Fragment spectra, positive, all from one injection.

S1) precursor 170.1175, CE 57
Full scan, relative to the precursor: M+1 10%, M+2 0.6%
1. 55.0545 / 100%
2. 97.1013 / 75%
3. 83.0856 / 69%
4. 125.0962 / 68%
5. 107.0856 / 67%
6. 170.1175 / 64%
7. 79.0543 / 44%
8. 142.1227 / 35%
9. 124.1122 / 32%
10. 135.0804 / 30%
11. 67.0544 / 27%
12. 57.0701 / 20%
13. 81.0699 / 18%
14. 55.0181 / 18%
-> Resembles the [M+H-H2O]+ spectrum of Azelaic acid (O=C(O)CCCCCCCC(=O)O, m/z 171.1016); the precursor differs by +HN -O. Ion formula C9H16NO2+. Suggests O replaced by NH (such as acid to amide). Treat the relationship as a lead only. Observed at 82 s.

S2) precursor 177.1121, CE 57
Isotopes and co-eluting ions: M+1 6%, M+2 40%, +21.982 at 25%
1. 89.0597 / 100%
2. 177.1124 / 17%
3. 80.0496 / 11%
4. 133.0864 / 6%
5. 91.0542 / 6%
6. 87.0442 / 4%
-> The ion is C8H17O4+. Observed at 82 s.

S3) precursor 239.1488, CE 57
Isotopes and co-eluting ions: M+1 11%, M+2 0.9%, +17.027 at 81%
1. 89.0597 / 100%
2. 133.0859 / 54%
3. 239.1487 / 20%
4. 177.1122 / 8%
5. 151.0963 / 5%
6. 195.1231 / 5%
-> The ion is C10H23O6+. Class: Organooxygen compounds. Observed at 83 s.

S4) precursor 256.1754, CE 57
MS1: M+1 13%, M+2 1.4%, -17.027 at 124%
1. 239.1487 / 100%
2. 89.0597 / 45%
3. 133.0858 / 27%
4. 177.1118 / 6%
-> Best structure, with high confidence: pentaethylene glycol, OCCOCCOCCOCCOCCO (C10H22O6, [M+NH4]+). Class: Organooxygen compounds. Observed at 83 s.
Chance of each structure for C10H22O6 [M+NH4]+: 90% pentaethylene glycol, OCCOCCOCCOCCOCCO | 10% not listed

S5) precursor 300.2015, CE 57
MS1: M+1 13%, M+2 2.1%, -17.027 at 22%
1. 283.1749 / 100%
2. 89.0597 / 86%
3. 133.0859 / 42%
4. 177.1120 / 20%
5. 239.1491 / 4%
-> Best structure, with high confidence: Hexaethylene glycol, OCCOCCOCCOCCOCCOCCO (C12H26O7, [M+NH4]+). Class: Organooxygen compounds. Observed at 83 s.
Chance of each structure for C12H26O7 [M+NH4]+: 94% Hexaethylene glycol, OCCOCCOCCOCCOCCOCCO | 6% not listed

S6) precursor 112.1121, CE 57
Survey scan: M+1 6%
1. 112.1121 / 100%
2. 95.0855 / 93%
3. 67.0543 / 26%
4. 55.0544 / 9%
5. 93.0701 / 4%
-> The ion is C7H14N+. Observed at 84 s.

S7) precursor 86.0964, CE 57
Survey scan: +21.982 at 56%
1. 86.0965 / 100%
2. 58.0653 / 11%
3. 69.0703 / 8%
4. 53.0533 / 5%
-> The ion is C5H12N+. Possibly formed in the source. Observed at 84 s.

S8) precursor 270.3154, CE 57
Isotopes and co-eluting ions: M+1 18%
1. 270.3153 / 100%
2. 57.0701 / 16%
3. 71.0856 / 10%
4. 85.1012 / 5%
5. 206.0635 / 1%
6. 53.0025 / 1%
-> The ion is C18H40N+. Observed at 84 s.

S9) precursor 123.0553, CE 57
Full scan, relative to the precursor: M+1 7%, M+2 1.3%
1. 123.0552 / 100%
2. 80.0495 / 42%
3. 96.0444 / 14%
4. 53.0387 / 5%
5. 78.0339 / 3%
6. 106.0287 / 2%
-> Level 2: Nicotinamide | C6H6N2O | [M+H]+ | c1(C(=N)O)cccnc1. Compound class: Pyridines and derivatives. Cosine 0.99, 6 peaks. Observed at 85 s.

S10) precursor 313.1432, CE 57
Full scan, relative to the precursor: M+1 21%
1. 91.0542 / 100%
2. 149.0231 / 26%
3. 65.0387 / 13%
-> The ion is C19H21O4+. Observed at 86 s.

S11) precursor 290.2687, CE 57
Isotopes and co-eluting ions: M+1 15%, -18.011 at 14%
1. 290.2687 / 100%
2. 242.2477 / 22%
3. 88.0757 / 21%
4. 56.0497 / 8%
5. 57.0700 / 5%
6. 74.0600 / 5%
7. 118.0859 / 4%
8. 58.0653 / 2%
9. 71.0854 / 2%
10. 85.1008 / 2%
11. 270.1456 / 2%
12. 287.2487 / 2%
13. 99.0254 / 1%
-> The ion is C16H36NO3+. Class: Organonitrogen compounds. Observed at 86 s.

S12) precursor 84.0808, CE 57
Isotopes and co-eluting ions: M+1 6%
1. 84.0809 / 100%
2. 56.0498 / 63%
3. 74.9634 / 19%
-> The ion is C5H10N+. Possibly formed in the source. Observed at 87 s.

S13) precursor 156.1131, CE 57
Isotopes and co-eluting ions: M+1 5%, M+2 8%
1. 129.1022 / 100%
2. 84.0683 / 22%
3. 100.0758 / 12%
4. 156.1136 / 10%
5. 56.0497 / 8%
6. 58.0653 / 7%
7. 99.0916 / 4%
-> Likely formula C7H13N3O ([M+H]+, ion C7H14N3O+). Observed at 87 s.
Chance of each structure for C7H13N3O [M+H]+: 44% 3-hydroxy-2-piperazin-1-ylpropanenitrile, N#CC(CO)N1CCNCC1 | 17% 1-(2-hydroxyethyl)piperazine-2-carbonitrile, N#CC1CNCCN1CCO | 4% N#CC1CN(CCO)CCN1 (in silico) | 35% not listed

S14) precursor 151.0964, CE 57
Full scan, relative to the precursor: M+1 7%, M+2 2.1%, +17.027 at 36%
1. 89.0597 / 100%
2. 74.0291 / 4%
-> The ion is C6H15O4+. Observed at 88 s.
Chance of each structure for C6H14O4 [M+H]+: 21% Triethylene glycol, OCCOCCOCCO | 79% not listed

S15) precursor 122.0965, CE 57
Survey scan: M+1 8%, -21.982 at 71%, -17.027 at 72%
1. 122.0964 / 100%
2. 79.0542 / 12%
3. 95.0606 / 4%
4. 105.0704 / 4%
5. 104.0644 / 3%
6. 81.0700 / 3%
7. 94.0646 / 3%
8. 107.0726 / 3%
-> Likely formula C8H11N ([M+H]+, ion C8H12N+). Observed at 88 s.
Chance of each structure for C8H11N [M+H]+: 25% 3,5-Xylidine, Cc1cc(C)cc(N)c1 | 5% 2,5-Xylidine, Cc1ccc(C)c(N)c1 | 5% 2,6-Xylidine, Cc1cccc(C)c1N | 65% not listed

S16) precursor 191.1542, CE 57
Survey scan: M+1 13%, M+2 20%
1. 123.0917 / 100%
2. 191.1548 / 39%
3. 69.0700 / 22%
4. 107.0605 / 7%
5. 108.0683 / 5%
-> The ion is C12H19N2+. Observed at 90 s.
Chance of each structure for C12H19N2 [M]+: 12% CC(C)=CC[n+]1ccc(N(C)C)cc1 (in silico) | 88% not listed

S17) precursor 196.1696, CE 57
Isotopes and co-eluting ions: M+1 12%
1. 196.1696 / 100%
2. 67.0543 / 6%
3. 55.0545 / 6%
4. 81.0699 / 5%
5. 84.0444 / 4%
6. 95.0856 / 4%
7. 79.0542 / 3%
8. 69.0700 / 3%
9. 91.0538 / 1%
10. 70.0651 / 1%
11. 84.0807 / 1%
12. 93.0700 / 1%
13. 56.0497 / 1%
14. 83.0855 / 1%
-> Likely formula C12H21NO ([M+H]+, ion C12H22NO+). Observed at 92 s.
Chance of each structure for C12H21NO [M+H]+: 16% 5-[(E)-oct-1-enyl]pyrrolidin-2-one, CCCCCCC=CC1CCC(=O)N1 | 84% not listed

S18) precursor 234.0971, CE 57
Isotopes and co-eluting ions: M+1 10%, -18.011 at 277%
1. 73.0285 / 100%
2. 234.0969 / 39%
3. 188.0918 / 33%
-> The ion is C9H16NO6+. Class: Carboxylic acids and derivatives. Observed at 93 s.
Chance of each structure for C9H15NO6 [M+H]+: 42% 2-[bis(2-formyloxyethyl)amino]ethyl formate, O=COCCN(CCOC=O)CCOC=O | 5% 3-[bis(2-formyloxyethyl)amino]propanoic acid, O=COCCN(CCOC=O)CCC(=O)O | 4% 3-[bis(2-carboxyethyl)amino]propanoic acid, O=C(O)CCN(CCC(=O)O)CCC(=O)O | 49% not listed

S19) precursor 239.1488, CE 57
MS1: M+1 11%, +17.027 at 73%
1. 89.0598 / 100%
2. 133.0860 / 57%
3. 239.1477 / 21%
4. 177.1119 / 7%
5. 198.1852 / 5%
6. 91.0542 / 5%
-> The ion is C10H23O6+. Observed at 104 s.

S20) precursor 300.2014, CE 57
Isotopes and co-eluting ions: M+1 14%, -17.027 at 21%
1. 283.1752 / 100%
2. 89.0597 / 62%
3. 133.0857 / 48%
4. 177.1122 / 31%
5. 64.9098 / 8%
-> Best structure, with high confidence: Hexaethylene glycol, OCCOCCOCCOCCOCCOCCO (C12H26O7, [M+NH4]+). Observed at 108 s.
Chance of each structure for C12H26O7 [M+NH4]+: 93% Hexaethylene glycol, OCCOCCOCCOCCOCCOCCO | 7% not listed

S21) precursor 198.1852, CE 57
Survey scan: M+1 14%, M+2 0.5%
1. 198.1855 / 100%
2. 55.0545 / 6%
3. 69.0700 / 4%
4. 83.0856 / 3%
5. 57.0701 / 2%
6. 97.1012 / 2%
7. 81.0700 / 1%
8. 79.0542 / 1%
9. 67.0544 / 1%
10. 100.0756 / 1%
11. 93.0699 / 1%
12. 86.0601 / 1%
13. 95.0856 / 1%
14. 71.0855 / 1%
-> The ion is C12H24NO+. Observed at 112 s.
Chance of each structure: 46% Azacyclotridecan-2-one, O=C1CCCCCCCCCCCN1 as [M+H]+ | 3% 5-aminododecanoic acid, CCCCCCCC(N)CCCC(=O)O as [M+H-H2O]+ | 51% not listed

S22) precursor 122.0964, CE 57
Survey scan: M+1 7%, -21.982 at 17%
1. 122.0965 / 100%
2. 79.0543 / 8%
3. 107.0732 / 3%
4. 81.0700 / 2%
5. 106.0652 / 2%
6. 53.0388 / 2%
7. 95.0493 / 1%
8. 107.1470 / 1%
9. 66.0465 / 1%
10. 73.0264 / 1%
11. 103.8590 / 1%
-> Likely formula C8H11N ([M+H]+, ion C8H12N+). Class: Pyridines and derivatives. Observed at 113 s.
Chance of each structure for C8H11N [M+H]+: 51% 2,4,6-Trimethylpyridine, Cc1cc(C)nc(C)c1 | 6% 2,3,6-trimethylpyridine, Cc1ccc(C)c(C)n1 | 43% not listed

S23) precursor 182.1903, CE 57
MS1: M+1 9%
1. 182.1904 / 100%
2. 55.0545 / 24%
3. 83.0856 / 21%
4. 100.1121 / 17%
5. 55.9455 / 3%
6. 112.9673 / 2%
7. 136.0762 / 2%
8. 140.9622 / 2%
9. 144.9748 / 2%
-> The ion is C12H24N+. Class: Organonitrogen compounds. Observed at 113 s.

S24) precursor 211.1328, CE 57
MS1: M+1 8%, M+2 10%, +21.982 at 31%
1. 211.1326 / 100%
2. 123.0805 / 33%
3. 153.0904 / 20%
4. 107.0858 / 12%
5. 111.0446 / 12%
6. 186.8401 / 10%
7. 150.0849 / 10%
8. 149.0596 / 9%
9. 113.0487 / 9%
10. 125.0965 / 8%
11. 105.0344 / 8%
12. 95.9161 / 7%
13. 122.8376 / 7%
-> The ion is C12H19O3+. Observed at 115 s.
Chance of each structure for C12H18O3 [M+H]+: 24% 2,2,4,6,6-pentamethyl-7,7a-dihydro-1,3-benzodioxol-5-one, CC1=C2OC(C)(C)OC2CC(C)(C)C1=O | 6% 2-ethyl-4,6,6-trimethyl-7,7a-dihydro-1,3-benzodioxol-5-one, CCC1OC2=C(C)C(=O)C(C)(C)CC2O1 | 4% C#CCC1CCC2OC(C)(C)OCC2O1 | 66% not listed

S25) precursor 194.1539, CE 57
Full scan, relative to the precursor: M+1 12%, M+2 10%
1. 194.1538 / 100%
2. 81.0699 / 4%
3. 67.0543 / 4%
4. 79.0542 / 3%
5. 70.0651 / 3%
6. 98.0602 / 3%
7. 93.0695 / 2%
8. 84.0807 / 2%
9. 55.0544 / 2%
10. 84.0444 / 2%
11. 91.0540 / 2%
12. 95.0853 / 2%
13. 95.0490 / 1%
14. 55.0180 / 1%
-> Likely formula C12H19NO ([M+H]+, ion C12H20NO+). Observed at 117 s.
Chance of each structure for C12H19NO [M+H]+: 15% 1-azatricyclo[7.3.1.05,13]tridecan-2-one, O=C1CCC2CCCC3CCCN1C32 | 6% 4-methyl-9-azatricyclo[7.3.0.03,5]dodecan-8-one, CC1C2CCC(=O)N3CCCC3CC12 | 5% C=CCC1CCCC(=O)N2CCCC12 | 74% not listed

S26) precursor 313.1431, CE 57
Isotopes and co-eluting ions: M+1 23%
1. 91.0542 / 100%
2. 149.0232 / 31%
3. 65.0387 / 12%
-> The ion is C19H21O4+. Observed at 122 s.

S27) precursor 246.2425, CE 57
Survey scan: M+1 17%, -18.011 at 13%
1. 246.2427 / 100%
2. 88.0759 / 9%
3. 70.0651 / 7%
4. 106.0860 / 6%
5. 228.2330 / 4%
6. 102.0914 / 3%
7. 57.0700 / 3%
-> The ion is C14H32NO2+. Observed at 123 s.

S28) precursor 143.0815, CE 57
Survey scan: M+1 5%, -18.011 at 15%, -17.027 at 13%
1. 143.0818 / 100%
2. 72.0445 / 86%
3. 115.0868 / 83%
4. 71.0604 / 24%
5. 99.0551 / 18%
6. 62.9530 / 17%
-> The ion is C6H11N2O2+. Observed at 124 s.

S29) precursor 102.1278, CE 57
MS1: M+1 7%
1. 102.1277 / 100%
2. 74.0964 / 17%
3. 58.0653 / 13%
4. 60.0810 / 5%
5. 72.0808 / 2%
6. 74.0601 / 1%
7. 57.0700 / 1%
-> The ion is C6H16N+. Class: Organonitrogen compounds. Observed at 125 s.

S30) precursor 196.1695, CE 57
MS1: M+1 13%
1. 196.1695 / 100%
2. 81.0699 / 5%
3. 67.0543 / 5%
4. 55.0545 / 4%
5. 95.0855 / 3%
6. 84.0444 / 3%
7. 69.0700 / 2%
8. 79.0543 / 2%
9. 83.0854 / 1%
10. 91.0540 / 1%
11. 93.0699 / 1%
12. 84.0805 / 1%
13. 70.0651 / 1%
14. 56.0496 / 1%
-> Likely formula C12H21NO ([M+H]+, ion C12H22NO+). Observed at 126 s.
Chance of each structure for C12H21NO [M+H]+: 16% 5-[(E)-oct-1-enyl]pyrrolidin-2-one, CCCCCCC=CC1CCC(=O)N1 | 84% not listed

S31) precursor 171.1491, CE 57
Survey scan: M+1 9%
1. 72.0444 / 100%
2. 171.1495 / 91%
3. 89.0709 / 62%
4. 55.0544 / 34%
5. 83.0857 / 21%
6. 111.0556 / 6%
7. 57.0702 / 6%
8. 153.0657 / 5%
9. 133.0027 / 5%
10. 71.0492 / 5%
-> Likely formula C9H18N2O ([M+H]+, ion C9H19N2O+). Observed at 127 s.
Chance of each structure for C9H18N2O [M+H]+: 27% 3-Cyclohexyl-1,1-dimethylurea, CN(C)C(=O)NC1CCCCC1 | 73% not listed

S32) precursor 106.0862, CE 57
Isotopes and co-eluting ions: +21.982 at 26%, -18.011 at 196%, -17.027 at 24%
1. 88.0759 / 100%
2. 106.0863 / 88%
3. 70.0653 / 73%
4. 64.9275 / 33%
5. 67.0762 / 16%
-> The ion is C4H12NO2+. Class: Organonitrogen compounds. Possibly formed in the source. Observed at 131 s.

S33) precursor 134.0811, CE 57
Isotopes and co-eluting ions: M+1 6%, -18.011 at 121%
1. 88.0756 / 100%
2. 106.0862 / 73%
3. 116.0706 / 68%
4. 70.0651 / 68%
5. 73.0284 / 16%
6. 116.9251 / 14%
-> N,N-Bis(2-hydroxyethyl)formamide, O=CN(CCO)CCO or a close isomer (C5H11NO3, [M+H]+). Class: Carboxylic acids and derivatives. Observed at 132 s.
Chance of each structure for C5H11NO3 [M+H]+: 30% N,N-Bis(2-hydroxyethyl)formamide, O=CN(CCO)CCO | 70% not listed

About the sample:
Instrument: Thermo Q Exactive HF hybrid Orbitrap
Study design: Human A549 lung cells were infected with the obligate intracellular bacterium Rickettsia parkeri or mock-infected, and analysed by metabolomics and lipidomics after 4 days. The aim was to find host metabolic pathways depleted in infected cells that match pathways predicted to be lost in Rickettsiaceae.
Run type: blank
Data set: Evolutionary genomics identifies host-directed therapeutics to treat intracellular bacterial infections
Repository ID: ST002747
